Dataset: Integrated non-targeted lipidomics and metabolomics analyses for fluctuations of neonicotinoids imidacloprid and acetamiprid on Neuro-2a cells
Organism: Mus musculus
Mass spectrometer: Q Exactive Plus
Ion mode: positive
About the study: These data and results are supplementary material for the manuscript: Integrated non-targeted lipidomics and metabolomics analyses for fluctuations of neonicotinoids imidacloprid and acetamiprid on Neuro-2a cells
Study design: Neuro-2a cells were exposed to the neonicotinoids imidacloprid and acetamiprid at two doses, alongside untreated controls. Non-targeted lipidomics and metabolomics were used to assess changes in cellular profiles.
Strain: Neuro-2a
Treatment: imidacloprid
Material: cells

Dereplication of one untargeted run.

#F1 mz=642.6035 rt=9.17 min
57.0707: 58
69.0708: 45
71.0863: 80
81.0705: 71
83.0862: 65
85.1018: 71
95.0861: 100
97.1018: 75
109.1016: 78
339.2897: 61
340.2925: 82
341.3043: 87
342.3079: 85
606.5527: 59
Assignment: Ion formula C39H80NO5+; adduct and structure open.
Fragment ions: m/z 57.0707 C4H9+ | m/z 69.0708 C5H9+ | m/z 71.0863 C5H11+ | m/z 81.0705 C6H9+ | m/z 83.0862 C6H11+ | m/z 85.1018 C6H13+ | m/z 95.0861 C7H11+ | m/z 97.1018 C7H13+ | m/z 109.1016 C8H13+ | m/z 339.2897 C21H39O3+

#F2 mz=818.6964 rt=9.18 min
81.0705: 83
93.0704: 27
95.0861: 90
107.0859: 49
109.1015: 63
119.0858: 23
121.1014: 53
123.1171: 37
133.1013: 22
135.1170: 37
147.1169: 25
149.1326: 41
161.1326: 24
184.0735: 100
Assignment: [M+H]+ of PC O-39:0, C47H96NO7P (rule-based lipid annotation).
Fragment ions: m/z 81.0705 C6H9+ | m/z 93.0704 C7H9+ | m/z 95.0861 C7H11+ | m/z 107.0859 C8H11+ | m/z 109.1015 C8H13+ | m/z 119.0858 C9H11+ | m/z 121.1014 C9H13+ | m/z 133.1013 C10H13+ | m/z 135.1170 C10H15+ | m/z 147.1169 C11H15+ | m/z 149.1326 C11H17+ | m/z 161.1326 C12H17+ | m/z 184.0735 C5H15NO4P+

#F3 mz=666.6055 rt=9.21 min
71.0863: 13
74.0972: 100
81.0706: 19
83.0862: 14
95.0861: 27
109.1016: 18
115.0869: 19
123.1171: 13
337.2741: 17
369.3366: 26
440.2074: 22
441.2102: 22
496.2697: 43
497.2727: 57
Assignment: Ion formula C41H80NO5+; adduct and structure open.
Fragment ions: m/z 71.0863 C5H11+ | m/z 81.0706 C6H9+ | m/z 83.0862 C6H11+ | m/z 95.0861 C7H11+ | m/z 109.1016 C8H13+ | m/z 337.2741 C21H37O3+ | m/z 369.3366 C23H45O3+

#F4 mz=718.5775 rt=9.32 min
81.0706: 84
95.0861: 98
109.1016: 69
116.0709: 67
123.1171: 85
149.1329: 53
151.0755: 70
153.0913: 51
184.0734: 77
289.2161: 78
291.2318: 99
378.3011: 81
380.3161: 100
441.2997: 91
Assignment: Level 3: PC O-32:1 | C40H80NO7P | [M+H]+.
Fragment ions: m/z 81.0706 C6H9+ | m/z 95.0861 C7H11+ | m/z 109.1016 C8H13+ | m/z 116.0709 C5H10NO2+ | m/z 149.1329 C11H17+ | m/z 151.0755 C9H11O2+ | m/z 153.0913 C9H13O2+ | m/z 184.0734 C5H15NO4P+ | m/z 289.2161 C19H29O2+ | m/z 291.2318 C19H31O2+ | m/z 378.3011 C23H40NO3+ | m/z 380.3161 C23H42NO3+ | m/z 441.2997 C21H46O7P+

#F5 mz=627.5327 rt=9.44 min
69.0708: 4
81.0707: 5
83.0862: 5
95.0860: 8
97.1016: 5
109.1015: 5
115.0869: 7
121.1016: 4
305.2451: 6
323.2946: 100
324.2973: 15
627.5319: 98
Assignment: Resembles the [M+Na]+ spectrum of DG 36:2 (m/z 643.5272); the precursor differs by -O. Ion C39H72NaO4+, neutral C39H72O4. Treat the relationship as a lead only.
Fragment ions: m/z 69.0708 C5H9+ | m/z 81.0707 C6H9+ | m/z 83.0862 C6H11+ | m/z 95.0860 C7H11+ | m/z 97.1016 C7H13+ | m/z 109.1015 C8H13+ | m/z 121.1016 C9H13+ | m/z 305.2451 C18H34NaO2+ | m/z 627.5319 precursor

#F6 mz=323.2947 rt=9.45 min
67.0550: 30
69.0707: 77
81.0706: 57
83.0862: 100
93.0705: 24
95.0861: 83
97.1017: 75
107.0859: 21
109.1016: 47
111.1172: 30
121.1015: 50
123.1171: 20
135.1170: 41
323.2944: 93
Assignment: Ion formula C21H39O2+; adduct and structure open. Possibly formed in the source.
Fragment ions: m/z 67.0550 C5H7+ | m/z 69.0707 C5H9+ | m/z 81.0706 C6H9+ | m/z 83.0862 C6H11+ | m/z 93.0705 C7H9+ | m/z 95.0861 C7H11+ | m/z 97.1017 C7H13+ | m/z 107.0859 C8H11+ | m/z 109.1016 C8H13+ | m/z 111.1172 C8H15+ | m/z 121.1015 C9H13+ | m/z 135.1170 C10H15+ | m/z 323.2944 precursor

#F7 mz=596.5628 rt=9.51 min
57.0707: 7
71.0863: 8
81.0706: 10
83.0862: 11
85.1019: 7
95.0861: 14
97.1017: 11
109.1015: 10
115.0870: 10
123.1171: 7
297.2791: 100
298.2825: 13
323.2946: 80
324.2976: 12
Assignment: Ion C37H74NO4+, likely [M+NH4]+ of C37H70O4; structure open.
Chance of each structure for C37H70O4 [M+NH4]+: [(2S)-2-hexadecanoyloxypropyl] (E)-octadec-9-enoate, CCCCCCCCC=CCCCCCCCC(=O)OCC(C)OC(=O)CCCCCCCCCCCCCCC (0.08) | 1-hexadecanoyloxypropan-2-yl (Z)-octadec-9-enoate, CCCCCCCCC=CCCCCCCCC(=O)OC(C)COC(=O)CCCCCCCCCCCCCCC (0.08) | not listed (0.84)
Fragment ions: m/z 57.0707 C4H9+ | m/z 71.0863 C5H11+ | m/z 81.0706 C6H9+ | m/z 83.0862 C6H11+ | m/z 85.1019 C6H13+ | m/z 95.0861 C7H11+ | m/z 97.1017 C7H13+ | m/z 109.1015 C8H13+ | m/z 297.2791 C19H37O2+ | m/z 323.2946 C21H39O2+

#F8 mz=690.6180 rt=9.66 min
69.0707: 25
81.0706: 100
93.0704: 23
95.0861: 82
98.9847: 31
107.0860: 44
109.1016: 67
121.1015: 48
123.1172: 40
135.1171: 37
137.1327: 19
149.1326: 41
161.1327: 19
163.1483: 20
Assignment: The ion is best explained as C47H80NO2+.
Fragment ions: m/z 69.0707 C5H9+ | m/z 81.0706 C6H9+ | m/z 93.0704 C7H9+ | m/z 95.0861 C7H11+ | m/z 107.0860 C8H11+ | m/z 109.1016 C8H13+ | m/z 121.1015 C9H13+ | m/z 135.1171 C10H15+ | m/z 137.1327 C10H17+ | m/z 149.1326 C11H17+ | m/z 161.1327 C12H17+ | m/z 163.1483 C12H19+
